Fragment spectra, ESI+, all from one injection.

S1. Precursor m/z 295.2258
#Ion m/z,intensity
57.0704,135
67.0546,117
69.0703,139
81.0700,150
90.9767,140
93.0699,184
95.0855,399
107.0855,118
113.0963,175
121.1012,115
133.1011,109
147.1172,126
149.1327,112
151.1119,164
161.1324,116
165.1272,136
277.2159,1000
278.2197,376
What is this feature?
Composition C18H31O3+; not identified further. tR 276 s.
Assigned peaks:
m/z 57.0704 C4H9+
m/z 67.0546 C5H7+
m/z 69.0703 C5H9+
m/z 81.0700 C6H9+
m/z 93.0699 C7H9+
m/z 95.0855 C7H11+
m/z 107.0855 C8H11+
m/z 113.0963 C7H13O+
m/z 121.1012 C9H13+
m/z 133.1011 C10H13+
m/z 147.1172 C11H15+
m/z 149.1327 C11H17+
m/z 151.1119 C10H15O+
m/z 161.1324 C12H17+
m/z 165.1272 C11H17O+
m/z 277.2159 C18H29O2+

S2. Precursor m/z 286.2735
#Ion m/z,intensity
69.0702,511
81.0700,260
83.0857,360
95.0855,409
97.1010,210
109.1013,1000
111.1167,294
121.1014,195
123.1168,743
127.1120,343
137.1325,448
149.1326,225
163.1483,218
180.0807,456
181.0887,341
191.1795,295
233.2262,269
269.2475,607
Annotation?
Ion C17H36NO2+, likely [M+NH4]+ of C17H32O2; structure open. tR 276 s.
Assigned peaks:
m/z 69.0702 C5H9+
m/z 81.0700 C6H9+
m/z 83.0857 C6H11+
m/z 95.0855 C7H11+
m/z 97.1010 C7H13+
m/z 109.1013 C8H13+
m/z 111.1167 C8H15+
m/z 121.1014 C9H13+
m/z 123.1168 C9H15+
m/z 127.1120 C8H15O+
m/z 137.1325 C10H17+
m/z 149.1326 C11H17+
m/z 191.1795 C14H23+
m/z 233.2262 C17H29+
m/z 269.2475 C17H33O2+

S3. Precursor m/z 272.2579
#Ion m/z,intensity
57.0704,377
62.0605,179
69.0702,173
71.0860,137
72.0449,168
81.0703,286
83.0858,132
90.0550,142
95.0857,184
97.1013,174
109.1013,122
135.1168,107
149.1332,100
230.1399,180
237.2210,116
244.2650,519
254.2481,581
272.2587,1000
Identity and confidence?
Ion C16H34NO2+, likely [M+H]+ of C16H33NO2; structure open. tR 276 s.
Assigned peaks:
m/z 57.0704 C4H9+
m/z 62.0605 C2H8NO+
m/z 69.0702 C5H9+
m/z 71.0860 C5H11+
m/z 72.0449 C3H6NO+
m/z 81.0703 C6H9+
m/z 83.0858 C6H11+
m/z 90.0550 C3H8NO2+
m/z 95.0857 C7H11+
m/z 97.1013 C7H13+
m/z 109.1013 C8H13+
m/z 135.1168 C10H15+
m/z 149.1332 C11H17+
m/z 237.2210 C16H29O+
m/z 244.2650 C15H34NO+
m/z 254.2481 C16H32NO+
m/z 272.2587 C16H34NO2+ precursor

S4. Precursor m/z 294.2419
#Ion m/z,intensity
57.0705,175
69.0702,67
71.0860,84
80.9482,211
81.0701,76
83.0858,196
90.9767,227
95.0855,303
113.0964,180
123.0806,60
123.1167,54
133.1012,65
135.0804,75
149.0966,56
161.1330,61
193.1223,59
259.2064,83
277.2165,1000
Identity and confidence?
Composition C18H32NO2+; not identified further. tR 277 s.
Assigned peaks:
m/z 57.0705 C4H9+
m/z 69.0702 C5H9+
m/z 71.0860 C5H11+
m/z 81.0701 C6H9+
m/z 83.0858 C6H11+
m/z 95.0855 C7H11+
m/z 113.0964 C7H13O+
m/z 123.0806 C8H11O+
m/z 123.1167 C9H15+
m/z 133.1012 C10H13+
m/z 135.0804 C9H11O+
m/z 149.0966 C10H13O+
m/z 161.1330 C12H17+
m/z 193.1223 C12H17O2+
m/z 259.2064 C18H27O+
m/z 277.2165 C18H29O2+

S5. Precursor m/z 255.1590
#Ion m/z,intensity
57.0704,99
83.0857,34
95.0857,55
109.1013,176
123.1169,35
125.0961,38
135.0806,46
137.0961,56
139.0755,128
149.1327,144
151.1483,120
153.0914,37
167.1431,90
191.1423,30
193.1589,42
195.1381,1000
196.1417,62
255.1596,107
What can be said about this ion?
Ion C14H23O4+, likely [M+H]+ of C14H22O4; structure open. tR 279 s.
Assigned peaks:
m/z 57.0704 C4H9+
m/z 95.0857 C7H11+
m/z 109.1013 C8H13+
m/z 135.0806 C9H11O+
m/z 137.0961 C9H13O+
m/z 139.0755 C8H11O2+
m/z 149.1327 C11H17+
m/z 151.1483 C11H19+
m/z 167.1431 C11H19O+
m/z 193.1589 C13H21O+
m/z 195.1381 C12H19O2+
m/z 255.1596 C14H23O4+ precursor

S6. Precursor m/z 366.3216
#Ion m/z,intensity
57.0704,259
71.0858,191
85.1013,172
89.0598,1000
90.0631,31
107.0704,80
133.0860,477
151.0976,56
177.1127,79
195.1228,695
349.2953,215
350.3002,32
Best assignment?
Ion C19H44NO5+, likely [M+NH4]+ of C19H40O5; structure open. Class: Organooxygen compounds. tR 280 s.
Ranked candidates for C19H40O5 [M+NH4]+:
2-[2-[2-(2-undecoxyethoxy)ethoxy]ethoxy]ethanol, CCCCCCCCCCCOCCOCCOCCOCCO: 0.49
something else: 0.51
Assigned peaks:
m/z 57.0704 C4H9+
m/z 71.0858 C5H11+
m/z 85.1013 C6H13+
m/z 107.0704 C4H11O3+
m/z 151.0976 C6H15O4+
m/z 195.1228 C8H19O5+
m/z 349.2953 C19H41O5+

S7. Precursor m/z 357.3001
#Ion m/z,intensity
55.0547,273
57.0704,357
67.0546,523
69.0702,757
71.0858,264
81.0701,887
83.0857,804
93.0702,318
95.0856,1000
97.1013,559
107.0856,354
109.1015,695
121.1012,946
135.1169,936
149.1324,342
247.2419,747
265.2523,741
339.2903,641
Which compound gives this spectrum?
Lipid MG 18:1 (C21H40O4, [M+H]+); chains and positions are not fixed. tR 283 s.
Assigned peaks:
m/z 55.0547 C4H7+
m/z 57.0704 C4H9+
m/z 67.0546 C5H7+
m/z 69.0702 C5H9+
m/z 71.0858 C5H11+
m/z 81.0701 C6H9+
m/z 83.0857 C6H11+
m/z 93.0702 C7H9+
m/z 95.0856 C7H11+
m/z 97.1013 C7H13+
m/z 107.0856 C8H11+
m/z 109.1015 C8H13+
m/z 121.1012 C9H13+
m/z 135.1169 C10H15+
m/z 149.1324 C11H17+
m/z 247.2419 C18H31+
m/z 265.2523 C18H33O+
m/z 339.2903 C21H39O3+

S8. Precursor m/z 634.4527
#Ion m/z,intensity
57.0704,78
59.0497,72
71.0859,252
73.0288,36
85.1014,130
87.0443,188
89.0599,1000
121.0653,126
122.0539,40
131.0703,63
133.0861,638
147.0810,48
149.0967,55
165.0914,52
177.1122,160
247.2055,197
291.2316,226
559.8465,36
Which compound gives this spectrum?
Neutral formula C33H60O10 ([M+NH4]+); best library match Nonoxynol-9, SMILES CCCCCCCCCc1ccc(OCCOCCOCCOCCOCCOCCOCCOCCOCCO)cc1. tR 285 s.
Assigned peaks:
m/z 57.0704 C4H9+
m/z 71.0859 C5H11+
m/z 85.1014 C6H13+
m/z 87.0443 C4H7O2+
m/z 89.0599 C4H9O2+
m/z 121.0653 C8H9O+
m/z 131.0703 C6H11O3+
m/z 133.0861 C6H13O3+
m/z 147.0810 C10H11O+
m/z 149.0967 C10H13O+
m/z 165.0914 C10H13O2+
m/z 177.1122 C8H17O4+
m/z 247.2055 C17H27O+
m/z 291.2316 C19H31O2+

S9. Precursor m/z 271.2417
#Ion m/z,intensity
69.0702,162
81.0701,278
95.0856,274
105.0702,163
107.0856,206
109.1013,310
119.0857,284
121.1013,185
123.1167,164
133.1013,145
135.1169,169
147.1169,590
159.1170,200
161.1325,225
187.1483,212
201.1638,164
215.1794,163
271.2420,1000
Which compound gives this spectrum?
Composition C20H31+; not identified further. tR 285 s.
Assigned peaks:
m/z 69.0702 C5H9+
m/z 81.0701 C6H9+
m/z 95.0856 C7H11+
m/z 105.0702 C8H9+
m/z 107.0856 C8H11+
m/z 109.1013 C8H13+
m/z 119.0857 C9H11+
m/z 121.1013 C9H13+
m/z 123.1167 C9H15+
m/z 133.1013 C10H13+
m/z 135.1169 C10H15+
m/z 147.1169 C11H15+
m/z 159.1170 C12H15+
m/z 161.1325 C12H17+
m/z 187.1483 C14H19+
m/z 201.1638 C15H21+
m/z 215.1794 C16H23+
m/z 271.2420 C20H31+ precursor

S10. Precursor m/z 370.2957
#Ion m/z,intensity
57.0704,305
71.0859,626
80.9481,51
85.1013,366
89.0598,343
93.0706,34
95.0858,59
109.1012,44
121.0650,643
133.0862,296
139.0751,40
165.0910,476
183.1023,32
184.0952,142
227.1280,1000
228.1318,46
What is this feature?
Ion C21H40NO4+, likely [M+NH4]+ of C21H36O4; structure open. Class: Phenol ethers. tR 285 s.
Ranked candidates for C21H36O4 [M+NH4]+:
CCCCCCC(C)(C)c1ccc(OCCOCCOCCO)cc1: 0.30
something else: 0.70
Assigned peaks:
m/z 57.0704 C4H9+
m/z 71.0859 C5H11+
m/z 85.1013 C6H13+
m/z 95.0858 C7H11+
m/z 109.1012 C8H13+
m/z 121.0650 C8H9O+
m/z 165.0910 C10H13O2+
m/z 227.1280 C12H19O4+

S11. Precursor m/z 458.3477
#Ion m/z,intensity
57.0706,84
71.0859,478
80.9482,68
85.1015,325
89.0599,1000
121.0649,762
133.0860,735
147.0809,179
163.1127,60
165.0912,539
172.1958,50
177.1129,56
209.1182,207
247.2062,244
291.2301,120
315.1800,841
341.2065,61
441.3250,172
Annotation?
Composition C25H48NO6+; not identified further. Class: Benzene and substituted derivatives. tR 288 s.
Assigned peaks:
m/z 57.0706 C4H9+
m/z 71.0859 C5H11+
m/z 85.1015 C6H13+
m/z 121.0649 C8H9O+
m/z 147.0809 C10H11O+
m/z 163.1127 C11H15O+
m/z 165.0912 C10H13O2+
m/z 209.1182 C12H17O3+
m/z 247.2062 C17H27O+
m/z 315.1800 C16H27O6+

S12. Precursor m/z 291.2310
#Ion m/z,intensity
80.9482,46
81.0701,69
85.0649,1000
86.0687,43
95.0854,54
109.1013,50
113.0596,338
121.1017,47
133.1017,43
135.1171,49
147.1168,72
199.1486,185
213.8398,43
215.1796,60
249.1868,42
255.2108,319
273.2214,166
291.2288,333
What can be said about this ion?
Composition C19H31O2+; not identified further. tR 289 s.
Assigned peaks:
m/z 81.0701 C6H9+
m/z 85.0649 C5H9O+
m/z 95.0854 C7H11+
m/z 109.1013 C8H13+
m/z 113.0596 C6H9O2+
m/z 121.1017 C9H13+
m/z 133.1017 C10H13+
m/z 135.1171 C10H15+
m/z 147.1168 C11H15+
m/z 215.1796 C16H23+
m/z 255.2108 C19H27+
m/z 273.2214 C19H29O+
m/z 291.2288 C19H31O2+ precursor

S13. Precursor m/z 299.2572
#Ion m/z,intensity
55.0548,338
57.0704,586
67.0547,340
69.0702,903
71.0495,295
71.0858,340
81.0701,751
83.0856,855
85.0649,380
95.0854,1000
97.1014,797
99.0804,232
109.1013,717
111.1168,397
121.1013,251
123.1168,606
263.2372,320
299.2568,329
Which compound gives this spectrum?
Composition C18H35O3+; not identified further. tR 290 s.
Assigned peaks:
m/z 55.0548 C4H7+
m/z 57.0704 C4H9+
m/z 67.0547 C5H7+
m/z 69.0702 C5H9+
m/z 71.0495 C4H7O+
m/z 71.0858 C5H11+
m/z 81.0701 C6H9+
m/z 83.0856 C6H11+
m/z 85.0649 C5H9O+
m/z 95.0854 C7H11+
m/z 97.1014 C7H13+
m/z 99.0804 C6H11O+
m/z 109.1013 C8H13+
m/z 111.1168 C8H15+
m/z 121.1013 C9H13+
m/z 123.1168 C9H15+
m/z 263.2372 C18H31O+
m/z 299.2568 C18H35O3+ precursor

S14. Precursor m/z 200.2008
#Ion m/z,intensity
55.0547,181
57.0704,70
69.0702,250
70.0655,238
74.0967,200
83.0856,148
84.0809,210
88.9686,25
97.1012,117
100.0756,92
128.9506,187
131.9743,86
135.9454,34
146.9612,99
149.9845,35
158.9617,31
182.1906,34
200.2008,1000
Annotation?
Composition C12H26NO+; not identified further. tR 291 s.
Assigned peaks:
m/z 55.0547 C4H7+
m/z 57.0704 C4H9+
m/z 69.0702 C5H9+
m/z 70.0655 C4H8N+
m/z 74.0967 C4H12N+
m/z 83.0856 C6H11+
m/z 84.0809 C5H10N+
m/z 97.1012 C7H13+
m/z 100.0756 C5H10NO+
m/z 182.1906 C12H24N+
m/z 200.2008 C12H26NO+ precursor

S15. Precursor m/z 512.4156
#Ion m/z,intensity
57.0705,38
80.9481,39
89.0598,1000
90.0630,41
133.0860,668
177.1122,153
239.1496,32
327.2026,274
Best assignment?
Ion C26H58NO8+, likely [M+NH4]+ of C26H54O8; structure open. Class: Organooxygen compounds. tR 291 s.
Ranked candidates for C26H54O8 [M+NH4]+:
Dodecylheptaglycol, CCCCCCCCCCCCOCCOCCOCCOCCOCCOCCOCCO: 0.30
CCCCCCCCCCC(C)OCCOCCOCCOCCOCCOCCOCCO (in silico): 0.05
something else: 0.65
Assigned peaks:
m/z 89.0598 C4H9O2+
m/z 133.0860 C6H13O3+
m/z 177.1122 C8H17O4+
m/z 327.2026 C14H31O8+

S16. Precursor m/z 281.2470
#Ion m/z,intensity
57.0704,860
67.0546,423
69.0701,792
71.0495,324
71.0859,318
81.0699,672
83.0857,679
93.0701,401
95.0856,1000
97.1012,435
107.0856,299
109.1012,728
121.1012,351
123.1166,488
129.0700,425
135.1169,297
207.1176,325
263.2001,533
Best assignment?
Composition C18H33O2+; not identified further. Class: Fatty Acyls. tR 292 s.
Assigned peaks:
m/z 57.0704 C4H9+
m/z 67.0546 C5H7+
m/z 69.0701 C5H9+
m/z 71.0495 C4H7O+
m/z 71.0859 C5H11+
m/z 81.0699 C6H9+
m/z 83.0857 C6H11+
m/z 93.0701 C7H9+
m/z 95.0856 C7H11+
m/z 97.1012 C7H13+
m/z 107.0856 C8H11+
m/z 109.1012 C8H13+
m/z 121.1012 C9H13+
m/z 123.1166 C9H15+
m/z 135.1169 C10H15+

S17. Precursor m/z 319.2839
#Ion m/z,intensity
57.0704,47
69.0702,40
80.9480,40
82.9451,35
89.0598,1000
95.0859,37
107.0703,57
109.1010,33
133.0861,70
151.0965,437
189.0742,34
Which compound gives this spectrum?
Formula C18H38O4, ion [M+H]+. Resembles Triethylene Glycol Monododecyl Ether (CCCCCCCCCCCCOCCOCCOCCO) but not peak for peak; possibly an isomer. Branching and double-bond position are not determined by this spectrum. tR 294 s.
Assigned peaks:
m/z 57.0704 C4H9+
m/z 107.0703 C4H11O3+
m/z 151.0965 C6H15O4+

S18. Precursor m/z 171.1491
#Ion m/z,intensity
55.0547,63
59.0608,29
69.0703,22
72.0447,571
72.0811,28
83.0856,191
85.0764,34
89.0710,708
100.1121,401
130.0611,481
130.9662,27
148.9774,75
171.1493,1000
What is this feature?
Ion C9H19N2O+, likely [M+H]+ of C9H18N2O; structure open. tR 295 s.
Assigned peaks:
m/z 55.0547 C4H7+
m/z 59.0608 C2H7N2+
m/z 72.0447 C3H6NO+
m/z 83.0856 C6H11+
m/z 85.0764 C4H9N2+
m/z 89.0710 C3H9N2O+
m/z 100.1121 C6H14N+
m/z 171.1493 C9H19N2O+ precursor

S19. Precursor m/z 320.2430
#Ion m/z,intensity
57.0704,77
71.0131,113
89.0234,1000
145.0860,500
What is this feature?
Composition C16H34NO5+; not identified further. tR 300 s.
Assigned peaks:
m/z 57.0704 C4H9+
m/z 71.0131 C3H3O2+
m/z 89.0234 C3H5O3+
m/z 145.0860 C7H13O3+

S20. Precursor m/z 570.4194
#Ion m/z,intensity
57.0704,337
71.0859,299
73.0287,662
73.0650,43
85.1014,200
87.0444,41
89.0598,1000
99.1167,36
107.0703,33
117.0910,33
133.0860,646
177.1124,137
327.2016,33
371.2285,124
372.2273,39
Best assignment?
Ion C28H60NO10+, likely [M+NH4]+ of C28H56O10; structure open. tR 300 s.
Ranked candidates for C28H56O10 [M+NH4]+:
CCCCCCCCCCCC(=O)OCCOCCOCCOCCOCCOCCOCCOCCO: 0.25
something else: 0.75
Assigned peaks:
m/z 57.0704 C4H9+
m/z 71.0859 C5H11+
m/z 73.0287 C3H5O2+
m/z 73.0650 C4H9O+
m/z 85.1014 C6H13+
m/z 87.0444 C4H7O2+
m/z 89.0598 C4H9O2+
m/z 133.0860 C6H13O3+
m/z 177.1124 C8H17O4+
m/z 371.2285 C16H35O9+

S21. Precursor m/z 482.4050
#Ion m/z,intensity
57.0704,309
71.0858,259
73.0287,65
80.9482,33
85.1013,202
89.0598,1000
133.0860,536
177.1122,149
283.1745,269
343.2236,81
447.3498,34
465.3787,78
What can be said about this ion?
Ion C25H56NO7+, likely [M+NH4]+ of C25H52O7; structure open. Class: Organooxygen compounds. tR 301 s.
Ranked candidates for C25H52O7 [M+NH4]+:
CCCCCCCCCCCCCOCCOCCOCCOCCOCCOCCO: 0.30
CC(C)CCCCCCCCCCOCCOCCOCCOCCOCCOCCO: 0.11
something else: 0.59
Assigned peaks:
m/z 57.0704 C4H9+
m/z 71.0858 C5H11+
m/z 73.0287 C3H5O2+
m/z 85.1013 C6H13+
m/z 283.1745 C12H27O7+
m/z 465.3787 C25H53O7+

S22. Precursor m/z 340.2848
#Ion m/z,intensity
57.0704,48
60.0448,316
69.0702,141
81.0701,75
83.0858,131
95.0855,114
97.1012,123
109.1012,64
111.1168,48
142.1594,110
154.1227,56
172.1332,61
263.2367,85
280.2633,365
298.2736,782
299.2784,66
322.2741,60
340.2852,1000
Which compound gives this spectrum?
Ion C20H38NO3+, likely [M+H]+ of C20H37NO3; structure open. Class: Fatty Acyls. tR 301 s.
Assigned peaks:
m/z 57.0704 C4H9+
m/z 60.0448 C2H6NO+
m/z 69.0702 C5H9+
m/z 81.0701 C6H9+
m/z 83.0858 C6H11+
m/z 95.0855 C7H11+
m/z 97.1012 C7H13+
m/z 109.1012 C8H13+
m/z 111.1168 C8H15+
m/z 142.1594 C9H20N+
m/z 154.1227 C9H16NO+
m/z 172.1332 C9H18NO2+
m/z 263.2367 C18H31O+
m/z 280.2633 C18H34NO+
m/z 298.2736 C18H36NO2+
m/z 322.2741 C20H36NO2+
m/z 340.2852 C20H38NO3+ precursor

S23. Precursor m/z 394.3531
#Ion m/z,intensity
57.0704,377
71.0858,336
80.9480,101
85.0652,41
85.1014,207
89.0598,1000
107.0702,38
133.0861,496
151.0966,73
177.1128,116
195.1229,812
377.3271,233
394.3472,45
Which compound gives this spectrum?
Ion C21H48NO5+, likely [M+NH4]+ of C21H44O5; structure open. Class: Organooxygen compounds. tR 302 s.
Ranked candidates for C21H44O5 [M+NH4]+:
2-[2-[2-(2-tridecoxyethoxy)ethoxy]ethoxy]ethanol, CCCCCCCCCCCCCOCCOCCOCCOCCO: 0.30
2-[2-[2-[2-(11-methyldodecoxy)ethoxy]ethoxy]ethoxy]ethanol, CC(C)CCCCCCCCCCOCCOCCOCCOCCO: 0.05
something else: 0.65
Assigned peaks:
m/z 57.0704 C4H9+
m/z 71.0858 C5H11+
m/z 85.0652 C5H9O+
m/z 85.1014 C6H13+
m/z 151.0966 C6H15O4+
m/z 195.1229 C8H19O5+
m/z 377.3271 C21H45O5+

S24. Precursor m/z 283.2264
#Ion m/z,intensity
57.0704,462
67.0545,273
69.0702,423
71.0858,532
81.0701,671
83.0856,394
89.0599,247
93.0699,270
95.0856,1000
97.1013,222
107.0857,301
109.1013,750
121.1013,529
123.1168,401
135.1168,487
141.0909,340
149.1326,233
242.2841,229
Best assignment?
Composition C17H31O3+; not identified further. tR 303 s.
Assigned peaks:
m/z 57.0704 C4H9+
m/z 67.0545 C5H7+
m/z 69.0702 C5H9+
m/z 71.0858 C5H11+
m/z 81.0701 C6H9+
m/z 83.0856 C6H11+
m/z 93.0699 C7H9+
m/z 95.0856 C7H11+
m/z 97.1013 C7H13+
m/z 107.0857 C8H11+
m/z 109.1013 C8H13+
m/z 121.1013 C9H13+
m/z 123.1168 C9H15+
m/z 135.1168 C10H15+
m/z 141.0909 C8H13O2+
m/z 149.1326 C11H17+

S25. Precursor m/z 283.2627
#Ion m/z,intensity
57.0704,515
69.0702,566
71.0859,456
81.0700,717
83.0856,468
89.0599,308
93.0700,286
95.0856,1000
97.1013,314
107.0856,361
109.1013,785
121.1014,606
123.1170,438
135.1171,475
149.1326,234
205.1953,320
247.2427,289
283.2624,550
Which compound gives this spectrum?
Composition C18H35O2+; not identified further. tR 304 s.
Assigned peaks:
m/z 57.0704 C4H9+
m/z 69.0702 C5H9+
m/z 71.0859 C5H11+
m/z 81.0700 C6H9+
m/z 83.0856 C6H11+
m/z 93.0700 C7H9+
m/z 95.0856 C7H11+
m/z 97.1013 C7H13+
m/z 107.0856 C8H11+
m/z 109.1013 C8H13+
m/z 121.1014 C9H13+
m/z 123.1170 C9H15+
m/z 135.1171 C10H15+
m/z 149.1326 C11H17+
m/z 205.1953 C15H25+
m/z 247.2427 C18H31+
m/z 283.2624 C18H35O2+ precursor

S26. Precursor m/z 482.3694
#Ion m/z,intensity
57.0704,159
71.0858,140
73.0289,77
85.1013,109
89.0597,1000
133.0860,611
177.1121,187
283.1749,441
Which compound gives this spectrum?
Ion C24H52NO8+, likely [M+NH4]+ of C24H48O8; structure open. Class: Carboxylic acids and derivatives. tR 305 s.
Ranked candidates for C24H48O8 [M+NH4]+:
CCCCCCCCCCCOCCOCCOCCOCCOCCOCCOC=O (in silico): 0.06
CCCCCCCCCCCC(=O)OCCOCCOCCOCCOCCOCCO: 0.04
something else: 0.90
Assigned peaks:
m/z 57.0704 C4H9+
m/z 71.0858 C5H11+
m/z 73.0289 C3H5O2+
m/z 85.1013 C6H13+
m/z 89.0597 C4H9O2+
m/z 133.0860 C6H13O3+
m/z 177.1121 C8H17O4+
m/z 283.1749 C12H27O7+

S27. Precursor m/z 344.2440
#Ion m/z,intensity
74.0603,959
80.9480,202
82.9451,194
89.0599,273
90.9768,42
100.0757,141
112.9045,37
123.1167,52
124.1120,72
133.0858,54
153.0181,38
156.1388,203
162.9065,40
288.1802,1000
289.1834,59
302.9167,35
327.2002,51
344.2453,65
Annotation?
Ion C18H34NO5+, likely [M+H]+ of C18H33NO5; structure open. tR 305 s.
Assigned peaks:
m/z 74.0603 C3H8NO+
m/z 100.0757 C5H10NO+
m/z 123.1167 C9H15+
m/z 124.1120 C8H14N+
m/z 156.1388 C9H18NO+
m/z 288.1802 C14H26NO5+
m/z 344.2453 C18H34NO5+ precursor

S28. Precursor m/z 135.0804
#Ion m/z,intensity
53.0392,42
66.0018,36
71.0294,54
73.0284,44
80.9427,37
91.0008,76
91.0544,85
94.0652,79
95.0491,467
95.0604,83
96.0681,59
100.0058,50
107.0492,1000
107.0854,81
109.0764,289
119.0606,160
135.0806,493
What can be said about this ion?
Composition C9H11O+; not identified further. tR 307 s.
Assigned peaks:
m/z 53.0392 C4H5+
m/z 91.0544 C7H7+
m/z 95.0491 C6H7O+
m/z 107.0492 C7H7O+
m/z 107.0854 C8H11+
m/z 135.0806 C9H11O+ precursor

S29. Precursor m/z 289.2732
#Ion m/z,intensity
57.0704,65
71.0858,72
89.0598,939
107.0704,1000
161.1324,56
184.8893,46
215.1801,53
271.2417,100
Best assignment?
Ion C17H37O3+, likely [M+H]+ of C17H36O3; structure open. tR 310 s.
Ranked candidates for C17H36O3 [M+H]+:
2-(2-tridecoxyethoxy)ethanol, CCCCCCCCCCCCCOCCOCCO: 0.41
2-[2-(11-methyldodecoxy)ethoxy]ethanol, CC(C)CCCCCCCCCCOCCOCCO: 0.04
something else: 0.55
Assigned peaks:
m/z 57.0704 C4H9+
m/z 71.0858 C5H11+
m/z 107.0704 C4H11O3+

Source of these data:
Source given for the study: environmental samples
MS platform: Q Exactive
Preparation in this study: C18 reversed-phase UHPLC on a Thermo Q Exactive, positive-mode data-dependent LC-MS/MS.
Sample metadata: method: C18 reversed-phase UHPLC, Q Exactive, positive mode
Study: EMP 500 Metabolomics
Keywords: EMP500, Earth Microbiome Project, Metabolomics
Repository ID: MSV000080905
